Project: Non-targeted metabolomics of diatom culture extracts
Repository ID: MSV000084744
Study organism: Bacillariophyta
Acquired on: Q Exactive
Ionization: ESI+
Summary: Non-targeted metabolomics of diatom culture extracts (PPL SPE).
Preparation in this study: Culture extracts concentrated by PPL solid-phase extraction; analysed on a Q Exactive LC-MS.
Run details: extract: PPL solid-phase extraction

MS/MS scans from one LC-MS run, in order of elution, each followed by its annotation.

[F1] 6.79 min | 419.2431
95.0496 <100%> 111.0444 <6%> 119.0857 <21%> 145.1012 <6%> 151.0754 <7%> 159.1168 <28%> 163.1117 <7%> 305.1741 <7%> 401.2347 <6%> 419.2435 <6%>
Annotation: Composition C24H35O6+; not identified further. Class: Prenol lipids.
Fragment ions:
  419.2435: precursor
  305.1741: C18H25O4+
  163.1117: C11H15O+
  159.1168: C12H15+
  151.0754: C9H11O2+
  119.0857: C9H11+
  111.0444: C6H7O2+
  95.0496: C6H7O+

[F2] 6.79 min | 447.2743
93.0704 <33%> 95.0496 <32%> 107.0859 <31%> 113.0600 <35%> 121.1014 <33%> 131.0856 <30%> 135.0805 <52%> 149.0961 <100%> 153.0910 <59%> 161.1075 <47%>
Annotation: Composition C26H39O6+; not identified further.
Fragment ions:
  153.0910: C9H13O2+
  131.0856: C10H11+
  113.0600: C6H9O2+
  107.0859: C8H11+
  95.0496: C6H7O+
  93.0704: C7H9+

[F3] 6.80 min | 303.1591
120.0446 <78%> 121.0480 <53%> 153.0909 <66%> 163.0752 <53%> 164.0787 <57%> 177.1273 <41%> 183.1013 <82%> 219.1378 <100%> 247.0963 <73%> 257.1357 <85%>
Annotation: Composition C18H23O4+; not identified further.
Fragment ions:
  247.0963: C14H15O4+ (C4H8 lost)
  219.1378: C14H19O2+ (C4H4O2 lost)
  183.1013: C10H15O3+
  177.1273: C12H17O+
  163.0752: C10H11O2+
  153.0909: C9H13O2+

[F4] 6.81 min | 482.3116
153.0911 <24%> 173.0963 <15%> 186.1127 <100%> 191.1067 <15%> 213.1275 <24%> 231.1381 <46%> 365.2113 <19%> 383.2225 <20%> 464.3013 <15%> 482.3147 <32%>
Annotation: Composition C26H44NO7+; not identified further.
Fragment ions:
  482.3147: precursor
  464.3013: C26H42NO6+ (H2O lost)
  383.2225: C24H31O4+ (C2H13NO3 lost)
  365.2113: C24H29O3+
  231.1381: C15H19O2+
  213.1275: C15H17O+
  191.1067: C12H15O2+
  186.1127: C9H16NO3+
  173.0963: C12H13O+
  153.0911: C9H13O2+

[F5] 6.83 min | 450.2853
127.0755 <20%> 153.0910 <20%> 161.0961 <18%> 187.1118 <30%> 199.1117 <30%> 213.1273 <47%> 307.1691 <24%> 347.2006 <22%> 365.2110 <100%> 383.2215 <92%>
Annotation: Composition C25H40NO6+; not identified further.
Fragment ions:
  383.2215: C24H31O4+ (CH9NO2 lost)
  365.2110: C24H29O3+ (CH11NO3 lost)
  347.2006: C24H27O2+
  213.1273: C15H17O+
  199.1117: C14H15O+
  187.1118: C13H15O+
  161.0961: C11H13O+
  153.0910: C9H13O2+
  127.0755: C7H11O2+

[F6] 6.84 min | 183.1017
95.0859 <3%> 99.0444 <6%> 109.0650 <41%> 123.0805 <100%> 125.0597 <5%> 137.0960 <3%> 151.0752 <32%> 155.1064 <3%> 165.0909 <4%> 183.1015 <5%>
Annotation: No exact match. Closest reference: 1-(2-hydroxy-4,6-dimethoxyphenyl)-2-methoxyethan-1-one, COCC(=O)c1c(O)cc(OC)cc1OC ([M+H]+ 227.0914), shifted by -43.9898 (-CO2). 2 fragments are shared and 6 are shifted. So [M+H]+ of C10H14O3. Reads as a carboxyl group missing. The formula is firmer than the structure. Co-elutes with F3, which gives this ion as a fragment: possibly formed in the source.
Fragment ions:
  183.1015: precursor
  165.0909: C10H13O2+ (H2O lost)
  155.1064: C9H15O2+ (CO lost)
  151.0752: C9H11O2+ (CH4O lost)
  137.0960: C9H13O+ (CH2O2 lost)
  125.0597: C7H9O2+ (C3H6O lost)
  109.0650: C7H9O+ (C3H6O2 lost)
  95.0859: C7H11+ (C3H4O3 lost)

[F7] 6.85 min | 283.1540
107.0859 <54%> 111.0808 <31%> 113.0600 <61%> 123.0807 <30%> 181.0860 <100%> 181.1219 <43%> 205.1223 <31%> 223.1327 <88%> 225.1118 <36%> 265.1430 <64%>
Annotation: Composition C15H23O5+; not identified further.
Fragment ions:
  265.1430: C15H21O4+ (H2O lost)
  225.1118: C12H17O4+ (C3H6O lost)
  223.1327: C13H19O3+ (C2H4O2 lost)
  205.1223: C13H17O2+ (C2H6O3 lost)
  181.1219: C11H17O2+
  181.0860: C10H13O3+
  113.0600: C6H9O2+
  111.0808: C7H11O+
  107.0859: C8H11+

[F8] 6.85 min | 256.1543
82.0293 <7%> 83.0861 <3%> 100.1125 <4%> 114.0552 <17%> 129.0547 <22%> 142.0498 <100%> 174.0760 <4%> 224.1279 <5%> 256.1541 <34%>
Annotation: Composition C13H22NO4+; not identified further.
Fragment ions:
  256.1541: precursor
  224.1279: C12H18NO3+ (CH4O lost)
  142.0498: C6H8NO3+
  129.0547: C6H9O3+
  114.0552: C5H8NO2+
  100.1125: C6H14N+
  82.0293: C4H4NO+
